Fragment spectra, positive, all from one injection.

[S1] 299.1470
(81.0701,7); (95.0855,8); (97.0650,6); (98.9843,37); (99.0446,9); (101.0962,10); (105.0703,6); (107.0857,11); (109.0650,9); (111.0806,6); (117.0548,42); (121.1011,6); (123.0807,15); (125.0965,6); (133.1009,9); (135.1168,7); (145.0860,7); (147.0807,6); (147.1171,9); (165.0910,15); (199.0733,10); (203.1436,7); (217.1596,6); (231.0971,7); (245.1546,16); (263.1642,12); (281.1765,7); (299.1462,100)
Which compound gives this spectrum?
Likely formula C13H24O6 ([M+Na]+, ion C13H24NaO6+). Another ion of the same compound would help confirm this. tR 6.6 min.
Assigned peaks: m/z 81.0701 C6H9+; m/z 95.0855 C7H11+; m/z 97.0650 C6H9O+; m/z 99.0446 C5H7O2+; m/z 101.0962 C6H13O+ (loss of C7H11NaO5); m/z 105.0703 C8H9+ (loss of C5H15NaO6); m/z 107.0857 C8H11+ (loss of C5H13NaO6); m/z 109.0650 C7H9O+ (loss of C6H15NaO5); m/z 111.0806 C7H11O+ (loss of C6H13NaO5); m/z 117.0548 C5H9O3+ (loss of C8H15NaO3); m/z 121.1011 C9H13+ (loss of C4H11NaO6); m/z 123.0807 C8H11O+ (loss of C5H13NaO5); m/z 125.0965 C8H13O+ (loss of C5H11NaO5); m/z 133.1009 C10H13+ (loss of C3H11NaO6); m/z 135.1168 C10H15+ (loss of C3H9NaO6); m/z 145.0860 C7H13O3+ (loss of C6H11NaO3); m/z 147.0807 C10H11O+ (loss of C3H13NaO5); m/z 147.1171 C11H15+ (loss of C2H9NaO6); m/z 165.0910 C10H13O2+ (loss of C3H11NaO4); m/z 299.1462 C13H24NaO6+ precursor

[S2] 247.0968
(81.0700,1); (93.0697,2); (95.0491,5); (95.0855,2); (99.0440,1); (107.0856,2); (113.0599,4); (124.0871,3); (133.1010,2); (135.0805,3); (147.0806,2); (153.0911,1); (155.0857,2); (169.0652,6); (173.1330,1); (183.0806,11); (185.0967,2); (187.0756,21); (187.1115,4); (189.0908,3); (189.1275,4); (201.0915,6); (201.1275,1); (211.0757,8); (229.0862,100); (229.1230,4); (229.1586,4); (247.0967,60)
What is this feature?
Likely formula C14H14O4 ([M+H]+, ion C14H15O4+). tR 6.6 min.
Assigned peaks: m/z 95.0491 C6H7O+ (loss of C8H8O3); m/z 169.0652 C12H9O+ (loss of C2H6O3); m/z 183.0806 C13H11O+ (loss of CH2O2 + H2O); m/z 187.0756 C12H11O2+ (loss of C2H4O2); m/z 201.0915 C13H13O2+ (loss of CH2O2); m/z 211.0757 C14H11O2+ (loss of 2 H2O); m/z 229.0862 C14H13O3+ (loss of H2O); m/z 247.0967 C14H15O4+ precursor

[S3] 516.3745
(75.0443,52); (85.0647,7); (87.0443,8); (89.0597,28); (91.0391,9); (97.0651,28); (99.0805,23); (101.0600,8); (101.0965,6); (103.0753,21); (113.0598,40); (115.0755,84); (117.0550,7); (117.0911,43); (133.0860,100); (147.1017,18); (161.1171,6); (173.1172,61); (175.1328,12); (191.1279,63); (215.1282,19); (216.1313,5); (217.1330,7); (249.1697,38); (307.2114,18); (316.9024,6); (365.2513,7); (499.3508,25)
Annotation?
Likely formula C24H50O10 ([M+NH4]+, ion C24H54NO10+). tR 6.6 min.
Assigned peaks: m/z 75.0443 C3H7O2+; m/z 85.0647 C5H9O+; m/z 87.0443 C4H7O2+; m/z 89.0597 C4H9O2+; m/z 91.0391 C3H7O3+; m/z 97.0651 C6H9O+; m/z 99.0805 C6H11O+; m/z 101.0600 C5H9O2+; m/z 101.0965 C6H13O+; m/z 103.0753 C5H11O2+; m/z 113.0598 C6H9O2+; m/z 115.0755 C6H11O2+; m/z 117.0550 C5H9O3+; m/z 117.0911 C6H13O2+; m/z 133.0860 C6H13O3+; m/z 147.1017 C7H15O3+; m/z 161.1171 C8H17O3+; m/z 173.1172 C9H17O3+; m/z 175.1328 C9H19O3+; m/z 191.1279 C9H19O4+; m/z 215.1282 C11H19O4+; m/z 249.1697 C12H25O5+

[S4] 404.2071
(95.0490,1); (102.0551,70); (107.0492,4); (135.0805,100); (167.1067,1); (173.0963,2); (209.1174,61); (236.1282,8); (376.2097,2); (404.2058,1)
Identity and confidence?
Ion formula C22H30NO6+; adduct and structure open. Class: Benzene and substituted derivatives. tR 6.7 min.
Assigned peaks: m/z 102.0551 C4H8NO2+; m/z 135.0805 C9H11O+; m/z 209.1174 C12H17O3+ (loss of C10H13NO3); m/z 236.1282 C13H18NO3+ (loss of C9H12O3); m/z 404.2058 C22H30NO6+ precursor

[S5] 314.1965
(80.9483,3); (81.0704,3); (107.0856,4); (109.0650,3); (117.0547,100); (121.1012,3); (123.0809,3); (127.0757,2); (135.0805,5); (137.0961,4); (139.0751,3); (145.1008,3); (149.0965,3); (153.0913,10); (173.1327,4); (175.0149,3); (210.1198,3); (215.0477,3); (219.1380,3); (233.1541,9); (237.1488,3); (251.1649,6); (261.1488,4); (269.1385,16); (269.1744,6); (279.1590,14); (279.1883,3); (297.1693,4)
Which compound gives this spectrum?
Ion formula C16H28NO5+; adduct and structure open. tR 6.9 min.
Assigned peaks: m/z 107.0856 C8H11+; m/z 117.0547 C5H9O3+ (loss of C11H19NO2); m/z 135.0805 C9H11O+ (loss of C7H17NO4); m/z 153.0913 C9H13O2+ (loss of C7H15NO3); m/z 173.1327 C13H17+ (loss of C3H11NO5); m/z 233.1541 C15H21O2+ (loss of CH7NO3); m/z 251.1649 C15H23O3+ (loss of CH5NO2); m/z 261.1488 C16H21O3+ (loss of 2 H2O + NH3); m/z 269.1385 C14H21O5+ (loss of C2H7N); m/z 269.1744 C15H25O4+ (loss of CH3NO); m/z 279.1590 C16H23O4+ (loss of H2O + NH3); m/z 297.1693 C16H25O5+ (loss of NH3)

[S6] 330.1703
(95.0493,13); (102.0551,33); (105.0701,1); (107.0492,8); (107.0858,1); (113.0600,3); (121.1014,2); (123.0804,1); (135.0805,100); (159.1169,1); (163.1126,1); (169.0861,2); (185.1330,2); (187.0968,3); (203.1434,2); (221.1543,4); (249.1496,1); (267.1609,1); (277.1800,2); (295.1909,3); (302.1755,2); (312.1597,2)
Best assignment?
Likely formula C19H23NO4 ([M+H]+, ion C19H24NO4+). Class: Benzene and substituted derivatives. tR 7.3 min.
Assigned peaks: m/z 95.0493 C6H7O+; m/z 102.0551 C4H8NO2+; m/z 107.0492 C7H7O+; m/z 135.0805 C9H11O+ (loss of C10H13NO3); m/z 221.1543 C14H21O2+ (loss of C5H3NO2)
Possible structures for C19H23NO4 [M+H]+ (probability): CC(C)(c1ccc(O)cc1)c1ccc(OCC(O)CNC=O)cc1 (in silico): 0.20; none of these: 0.80

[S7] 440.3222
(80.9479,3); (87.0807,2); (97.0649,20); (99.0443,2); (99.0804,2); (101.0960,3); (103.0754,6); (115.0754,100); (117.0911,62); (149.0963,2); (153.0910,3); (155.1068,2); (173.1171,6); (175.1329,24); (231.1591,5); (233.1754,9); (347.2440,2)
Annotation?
Likely formula C21H42O8 ([M+NH4]+, ion C21H46NO8+). Class: Organooxygen compounds. tR 7.3 min.
Assigned peaks: m/z 97.0649 C6H9O+; m/z 103.0754 C5H11O2+; m/z 115.0754 C6H11O2+; m/z 117.0911 C6H13O2+; m/z 173.1171 C9H17O3+; m/z 175.1329 C9H19O3+; m/z 231.1591 C12H23O4+; m/z 233.1754 C12H25O4+
Possible structures for C21H42O8 [M+NH4]+ (probability): CC(O)COC(C)COC(C)COC(C)COC(C)COC(C)COCC1CO1 (in silico): 0.13; none of these: 0.87

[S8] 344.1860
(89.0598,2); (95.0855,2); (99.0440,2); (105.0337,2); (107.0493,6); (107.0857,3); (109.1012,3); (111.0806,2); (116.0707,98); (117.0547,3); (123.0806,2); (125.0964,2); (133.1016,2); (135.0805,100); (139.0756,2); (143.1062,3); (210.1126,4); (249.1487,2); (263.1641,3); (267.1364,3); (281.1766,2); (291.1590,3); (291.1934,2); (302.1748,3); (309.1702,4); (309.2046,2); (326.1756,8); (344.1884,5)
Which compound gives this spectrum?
Ion formula C20H26NO4+; adduct and structure open. Class: Benzene and substituted derivatives. tR 7.4 min.
Assigned peaks: m/z 107.0493 C7H7O+; m/z 116.0707 C5H10NO2+; m/z 135.0805 C9H11O+; m/z 326.1756 C20H24NO3+ (loss of H2O); m/z 344.1884 C20H26NO4+ precursor

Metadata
Instrument: Q Exactive
Study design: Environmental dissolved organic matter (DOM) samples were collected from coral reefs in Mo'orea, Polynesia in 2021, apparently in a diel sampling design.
Run type: blank
Data set: Moorea2021 Diel PearlJam Recharge
Accession: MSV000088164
